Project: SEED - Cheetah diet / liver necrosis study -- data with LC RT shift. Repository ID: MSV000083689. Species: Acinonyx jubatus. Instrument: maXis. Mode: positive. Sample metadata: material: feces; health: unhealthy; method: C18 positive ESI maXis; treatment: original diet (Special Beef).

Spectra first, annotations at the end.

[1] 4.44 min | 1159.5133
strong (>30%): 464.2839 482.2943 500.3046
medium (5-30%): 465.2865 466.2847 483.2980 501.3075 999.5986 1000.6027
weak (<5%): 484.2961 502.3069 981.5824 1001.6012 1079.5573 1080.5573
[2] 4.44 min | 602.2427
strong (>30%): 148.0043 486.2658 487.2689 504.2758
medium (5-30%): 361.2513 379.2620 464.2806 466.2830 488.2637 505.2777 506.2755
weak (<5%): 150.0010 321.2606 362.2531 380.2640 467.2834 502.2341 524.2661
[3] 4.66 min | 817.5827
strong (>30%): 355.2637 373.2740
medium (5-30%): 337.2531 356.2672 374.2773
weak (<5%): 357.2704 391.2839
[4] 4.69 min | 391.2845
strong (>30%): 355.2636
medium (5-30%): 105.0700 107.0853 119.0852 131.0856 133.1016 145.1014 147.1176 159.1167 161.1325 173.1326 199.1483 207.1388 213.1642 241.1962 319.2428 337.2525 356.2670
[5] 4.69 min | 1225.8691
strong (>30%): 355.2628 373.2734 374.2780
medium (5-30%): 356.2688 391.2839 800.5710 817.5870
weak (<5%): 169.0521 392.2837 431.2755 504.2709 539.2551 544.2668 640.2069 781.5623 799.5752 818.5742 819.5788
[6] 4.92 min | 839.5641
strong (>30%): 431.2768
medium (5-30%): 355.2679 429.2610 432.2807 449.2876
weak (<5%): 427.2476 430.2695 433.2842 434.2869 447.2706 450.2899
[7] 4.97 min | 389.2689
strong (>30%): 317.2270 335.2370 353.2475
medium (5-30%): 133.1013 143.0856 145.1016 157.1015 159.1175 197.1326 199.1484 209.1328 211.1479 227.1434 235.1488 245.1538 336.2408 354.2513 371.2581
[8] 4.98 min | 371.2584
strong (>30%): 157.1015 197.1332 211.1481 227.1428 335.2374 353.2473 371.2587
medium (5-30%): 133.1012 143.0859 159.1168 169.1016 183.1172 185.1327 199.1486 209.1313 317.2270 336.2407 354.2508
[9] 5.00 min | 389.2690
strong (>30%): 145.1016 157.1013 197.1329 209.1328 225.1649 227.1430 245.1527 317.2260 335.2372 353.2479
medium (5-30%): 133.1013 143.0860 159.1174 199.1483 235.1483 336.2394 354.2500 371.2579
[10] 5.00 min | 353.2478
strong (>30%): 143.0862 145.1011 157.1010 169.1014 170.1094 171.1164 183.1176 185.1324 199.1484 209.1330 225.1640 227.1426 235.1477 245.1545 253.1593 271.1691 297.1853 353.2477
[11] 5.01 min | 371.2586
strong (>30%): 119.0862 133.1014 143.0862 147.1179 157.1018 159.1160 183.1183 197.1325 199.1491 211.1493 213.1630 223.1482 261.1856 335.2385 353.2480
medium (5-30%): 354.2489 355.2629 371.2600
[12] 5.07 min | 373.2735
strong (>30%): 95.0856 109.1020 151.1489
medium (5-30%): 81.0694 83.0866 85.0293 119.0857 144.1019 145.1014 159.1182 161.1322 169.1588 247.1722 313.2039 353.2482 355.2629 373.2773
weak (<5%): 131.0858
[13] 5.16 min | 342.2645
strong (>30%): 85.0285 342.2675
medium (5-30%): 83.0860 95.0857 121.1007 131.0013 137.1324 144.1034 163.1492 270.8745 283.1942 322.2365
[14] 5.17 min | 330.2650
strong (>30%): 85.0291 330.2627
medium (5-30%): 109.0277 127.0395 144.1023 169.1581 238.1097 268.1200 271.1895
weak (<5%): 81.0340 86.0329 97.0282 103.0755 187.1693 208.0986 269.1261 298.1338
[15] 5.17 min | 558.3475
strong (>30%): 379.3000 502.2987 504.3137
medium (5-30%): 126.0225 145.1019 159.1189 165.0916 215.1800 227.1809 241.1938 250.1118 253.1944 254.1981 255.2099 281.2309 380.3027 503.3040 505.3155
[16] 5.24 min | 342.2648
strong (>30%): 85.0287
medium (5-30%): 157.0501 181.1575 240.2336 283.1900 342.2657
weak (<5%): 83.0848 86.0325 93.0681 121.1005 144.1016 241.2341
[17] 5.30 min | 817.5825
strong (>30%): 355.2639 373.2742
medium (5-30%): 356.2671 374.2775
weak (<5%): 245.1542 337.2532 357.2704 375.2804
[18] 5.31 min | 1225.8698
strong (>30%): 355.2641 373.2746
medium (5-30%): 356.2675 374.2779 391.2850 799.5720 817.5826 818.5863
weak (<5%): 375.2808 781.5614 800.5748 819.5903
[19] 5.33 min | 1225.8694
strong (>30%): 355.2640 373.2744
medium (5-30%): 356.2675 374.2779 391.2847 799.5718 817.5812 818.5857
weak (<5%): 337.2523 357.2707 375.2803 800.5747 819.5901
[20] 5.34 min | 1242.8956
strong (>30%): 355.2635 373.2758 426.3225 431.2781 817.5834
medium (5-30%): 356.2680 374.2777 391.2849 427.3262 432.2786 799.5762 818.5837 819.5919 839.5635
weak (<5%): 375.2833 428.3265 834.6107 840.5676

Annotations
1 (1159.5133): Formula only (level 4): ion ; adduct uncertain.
2 (602.2427): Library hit: C1(C(C)CCC(=O)NCCS(=O)(=O)O)CCC2C3CCC4CC(OS(=O)(=O)O)CCC4(C)C3CC(O)C12C; C26H45NO9S2; [M+Na]+. Alternative with the same formula: CC(CCC(=O)NCCS(=O)(=O)O)C1CCC2C3C(O)CC4CC(OS(=O)(=O)O)CCC4(C)C3CCC12C.
Fragment ions: 148.0043 C2H7NNaO3S+; 321.2606 C21H37S+; 464.2806 C24H43NNaO4S+; 466.2830 C22H44NO7S+; 486.2658 C25H42O7S+•; 504.2758 C26H43NNaO5S+ (H2O4S lost)
3 (817.5827): Ion formula C48H81O10+; adduct and structure open. Likely class: Steroids and steroid derivatives.
Fragment ions: 337.2531 C24H33O+; 355.2637 C24H35O2+; 373.2740 C24H37O3+; 391.2839 C24H39O4+
Chance of each structure for C24H40O5 [2M+H]+: cholic acid, CC(CCC(=O)O)C1CCC2C3C(O)CC4CC(O)CCC4(C)C3CC(O)C12C 0.30; something else 0.70
4 (391.2845): Ion formula C24H39O4+; adduct and structure open. Likely class: Steroids and steroid derivatives. (p = 1.00).
Fragment ions: 105.0700 C8H9+; 107.0853 C8H11+; 119.0852 C9H11+; 131.0856 C10H11+; 133.1016 C10H13+; 145.1014 C11H13+; 147.1176 C11H15+; 159.1167 C12H15+; 161.1325 C12H17+; 173.1326 C13H17+; 199.1483 C15H19+; 207.1388 C13H19O2+; 213.1642 C16H21+; 241.1962 C18H25+; 319.2428 C24H31+ (H8O4 lost); 337.2525 C24H33O+ (3 H2O lost); 355.2636 C24H35O2+ (2 H2O lost)
5 (1225.8691): Not annotated.
6 (839.5641): Ion formula C48H80NaO10+; adduct and structure open. Likely class: Steroids and steroid derivatives.
Fragment ions: 429.2610 C24H38NaO5+; 431.2768 C24H40NaO5+; 449.2876 C24H42NaO6+
7 (389.2689): Ion formula C24H37O4+; adduct and structure open. Likely class: Steroids and steroid derivatives.
Fragment ions: 133.1013 C10H13+; 143.0856 C11H11+; 145.1016 C11H13+; 157.1015 C12H13+; 159.1175 C12H15+; 197.1326 C15H17+; 199.1484 C15H19+; 209.1328 C16H17+; 211.1479 C16H19+; 227.1434 C16H19O+; 245.1538 C16H21O2+; 317.2270 C24H29+ (H8O4 lost); 335.2370 C24H31O+ (3 H2O lost); 353.2475 C24H33O2+ (2 H2O lost); 371.2581 C24H35O3+ (H2O lost)
8 (371.2584): Ion formula C24H35O3+; adduct and structure open. Likely class: Steroids and steroid derivatives. (p = 1.00).
Fragment ions: 133.1012 C10H13+; 143.0859 C11H11+; 157.1015 C12H13+; 159.1168 C12H15+; 169.1016 C13H13+; 183.1172 C14H15+; 185.1327 C14H17+; 197.1332 C15H17+; 199.1486 C15H19+; 211.1481 C16H19+; 227.1428 C16H19O+; 317.2270 C24H29+ (3 H2O lost); 335.2374 C24H31O+ (2 H2O lost); 353.2473 C24H33O2+ (H2O lost); 371.2587 C24H35O3+ precursor
9 (389.2690): Ion formula C24H37O4+; adduct and structure open. Likely class: Steroids and steroid derivatives.
Fragment ions: 133.1013 C10H13+; 143.0860 C11H11+; 145.1016 C11H13+; 157.1013 C12H13+; 159.1174 C12H15+; 197.1329 C15H17+; 199.1483 C15H19+; 209.1328 C16H17+; 225.1649 C17H21+; 227.1430 C16H19O+; 317.2260 C24H29+ (H8O4 lost); 335.2372 C24H31O+ (3 H2O lost); 353.2479 C24H33O2+ (2 H2O lost); 371.2579 C24H35O3+ (H2O lost)
10 (353.2478): Ion formula C24H33O2+; adduct and structure open. Likely class: Steroids and steroid derivatives. Possibly formed in the source. (p = 1.00).
Fragment ions: 143.0862 C11H11+; 145.1011 C11H13+; 157.1010 C12H13+; 169.1014 C13H13+; 170.1094 C13H14+•; 171.1164 C13H15+; 183.1176 C14H15+; 185.1324 C14H17+; 199.1484 C15H19+; 209.1330 C16H17+; 225.1640 C17H21+; 227.1426 C16H19O+; 235.1477 C18H19+; 245.1545 C16H21O2+; 253.1593 C18H21O+; 271.1691 C18H23O2+ (C6H10 lost); 297.1853 C20H25O2+ (C4H8 lost); 353.2477 C24H33O2+ precursor
11 (371.2586): Ion formula C24H35O3+; adduct and structure open. Likely class: Steroids and steroid derivatives.
Fragment ions: 119.0862 C9H11+; 133.1014 C10H13+; 143.0862 C11H11+; 147.1179 C11H15+; 157.1018 C12H13+; 197.1325 C15H17+; 199.1491 C15H19+; 211.1493 C16H19+; 223.1482 C17H19+; 261.1856 C17H25O2+; 335.2385 C24H31O+ (2 H2O lost); 353.2480 C24H33O2+ (H2O lost); 371.2600 C24H35O3+ precursor
12 (373.2735): Ion formula C24H37O3+; adduct and structure open.
Fragment ions: 81.0694 C6H9+; 83.0866 C6H11+; 85.0293 C4H5O2+; 95.0856 C7H11+; 109.1020 C8H13+; 119.0857 C9H11+; 131.0858 C10H11+; 145.1014 C11H13+; 151.1489 C11H19+; 161.1322 C12H17+; 169.1588 C11H21O+; 355.2629 C24H35O2+ (H2O lost); 373.2773 C24H37O3+ precursor
13 (342.2645): Ion formula C19H36NO4+; adduct and structure open. Likely class: Fatty Acyls. (p = 1.00).
Fragment ions: 83.0860 C6H11+; 85.0285 C4H5O2+; 95.0857 C7H11+; 121.1007 C9H13+; 137.1324 C10H17+; 163.1492 C12H19+; 342.2675 C19H36NO4+ precursor
14 (330.2650): [M+H]+ of CAR 11:0, C18H35NO4 (rule-based lipid annotation).
Fragment ions: 81.0340 C5H5O+; 85.0291 C4H5O2+; 109.0277 C6H5O2+; 127.0395 C6H7O3+; 144.1023 C7H14NO2+; 169.1581 C11H21O+; 330.2627 C18H36NO4+ precursor
15 (558.3475): Ion C29H52NO7S+, likely [M+H]+ of C29H51NO7S; structure open. Likely class: Steroids and steroid derivatives.
Fragment ions: 126.0225 C2H8NO3S+; 145.1019 C11H13+; 165.0916 C10H13O2+; 215.1800 C16H23+; 250.1118 C10H20NO4S+; 253.1944 C19H25+; 281.2309 C18H33S+; 379.3000 C27H39O+; 504.3137 C29H46NO4S+ (3 H2O lost)
Chance of each structure for C29H51NO7S [M+H]+: CC(CCCC(C)C1CCC2C3C(O)CC4CC(O)CCC4(C)C3CC(O)C12C)C(=O)NCCS(=O)(=O)O 0.44; something else 0.56
16 (342.2648): Fragments are those of a acylcarnitine. Mass fits CAR 12:1, C19H35NO4, as [M+H]+.
Fragment ions: 85.0287 C4H5O2+; 121.1005 C9H13+; 144.1016 C7H14NO2+; 157.0501 C7H9O4+; 283.1900 C16H27O4+ (C3H9N lost); 342.2657 C19H36NO4+ precursor
17 (817.5825): Ion formula C48H81O10+; adduct and structure open. Likely class: Steroids and steroid derivatives.
Fragment ions: 337.2532 C24H33O+; 355.2639 C24H35O2+; 373.2742 C24H37O3+
18 (1225.8698): No annotation.
19 (1225.8694): Unknown.
20 (1242.8956): No confident match or formula.
